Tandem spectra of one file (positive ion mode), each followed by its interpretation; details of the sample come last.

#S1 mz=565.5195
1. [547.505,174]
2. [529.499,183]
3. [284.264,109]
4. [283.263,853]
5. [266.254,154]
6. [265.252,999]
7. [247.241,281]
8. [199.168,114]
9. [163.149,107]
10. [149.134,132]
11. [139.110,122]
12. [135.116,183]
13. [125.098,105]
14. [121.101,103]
Composition C36H69O4+; not identified further. Confidence 1.00. Retention 10.5 min.

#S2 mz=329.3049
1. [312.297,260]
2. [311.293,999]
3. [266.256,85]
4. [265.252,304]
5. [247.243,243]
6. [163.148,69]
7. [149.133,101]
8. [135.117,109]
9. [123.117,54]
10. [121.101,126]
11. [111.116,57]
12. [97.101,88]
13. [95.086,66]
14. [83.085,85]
Ion C20H41O3+, likely [M+H]+ of C20H40O3; structure open. Confidence 1.00. Retention 10.4 min.
Candidates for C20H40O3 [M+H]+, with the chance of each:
ethyl 12-hydroxyoctadecanoate, CCCCCCC(O)CCCCCCCCCCC(=O)OCC, p=9%
ethyl 10-hydroxyoctadecanoate, CCCCCCCCC(O)CCCCCCCCC(=O)OCC, p=7%
ethyl 9-hydroxyoctadecanoate, CCCCCCCCCC(O)CCCCCCCC(=O)OCC, p=6%
other, p=78%

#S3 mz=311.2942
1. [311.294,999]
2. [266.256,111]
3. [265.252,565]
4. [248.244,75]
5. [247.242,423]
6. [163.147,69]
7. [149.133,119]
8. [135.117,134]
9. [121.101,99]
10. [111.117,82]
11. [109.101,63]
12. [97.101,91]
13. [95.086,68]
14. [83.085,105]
Ion C20H39O2+, likely [M+H]+ of C20H38O2; structure open. Likely class: Fatty Acyls. Confidence 0.98. Retention 10.4 min.

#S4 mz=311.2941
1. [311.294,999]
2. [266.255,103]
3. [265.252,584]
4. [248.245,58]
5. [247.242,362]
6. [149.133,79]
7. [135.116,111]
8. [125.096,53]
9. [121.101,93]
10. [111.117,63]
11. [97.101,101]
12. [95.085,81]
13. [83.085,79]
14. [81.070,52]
Ion C20H39O2+, likely [M+H]+ of C20H38O2; structure open. Confidence 0.98. Retention 10.4 min.

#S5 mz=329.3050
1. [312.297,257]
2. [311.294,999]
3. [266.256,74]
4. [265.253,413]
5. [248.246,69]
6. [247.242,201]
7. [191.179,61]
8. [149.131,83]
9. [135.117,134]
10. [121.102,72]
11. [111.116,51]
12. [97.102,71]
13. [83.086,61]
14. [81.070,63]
Ion C20H41O3+, likely [M+H]+ of C20H40O3; structure open. Confidence 1.00. Retention 10.4 min.
Candidates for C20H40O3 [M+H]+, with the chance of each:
ethyl 12-hydroxyoctadecanoate, CCCCCCC(O)CCCCCCCCCCC(=O)OCC, p=9%
ethyl 10-hydroxyoctadecanoate, CCCCCCCCC(O)CCCCCCCCC(=O)OCC, p=7%
ethyl 9-hydroxyoctadecanoate, CCCCCCCCCC(O)CCCCCCCC(=O)OCC, p=6%
other, p=78%

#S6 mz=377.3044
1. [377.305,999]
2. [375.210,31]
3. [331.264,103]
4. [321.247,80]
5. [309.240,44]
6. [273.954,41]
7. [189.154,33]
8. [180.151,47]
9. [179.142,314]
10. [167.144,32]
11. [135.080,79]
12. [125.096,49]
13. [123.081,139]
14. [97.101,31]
Composition C24H41O3+; not identified further. Confidence 0.97. Retention 10.4 min.
Candidates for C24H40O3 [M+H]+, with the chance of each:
CP 55, CCCCCCC(C)(C)c1ccc(C2CC(O)CCC2CCCO)c(O)c1, p=7%
CCCCCc1oc(CCCCCCCCC=CC(=O)OCC)c(C)c1C, p=4%
other, p=89%

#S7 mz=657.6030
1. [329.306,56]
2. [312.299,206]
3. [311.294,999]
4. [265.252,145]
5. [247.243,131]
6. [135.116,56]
Composition C40H81O6+; not identified further. Confidence 0.99. Retention 10.4 min.

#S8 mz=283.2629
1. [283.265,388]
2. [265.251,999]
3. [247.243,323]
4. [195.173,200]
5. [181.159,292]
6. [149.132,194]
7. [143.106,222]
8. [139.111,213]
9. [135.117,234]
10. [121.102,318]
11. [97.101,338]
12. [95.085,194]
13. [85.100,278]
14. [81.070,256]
Composition C18H35O2+; not identified further. Confidence 1.00. Retention 10.5 min.

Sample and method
Organism: Mus musculus
Acquired on: maXis
Study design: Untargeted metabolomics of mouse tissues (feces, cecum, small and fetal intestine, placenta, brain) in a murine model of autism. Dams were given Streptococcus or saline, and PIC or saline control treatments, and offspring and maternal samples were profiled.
Project: CalTech murine model autism study
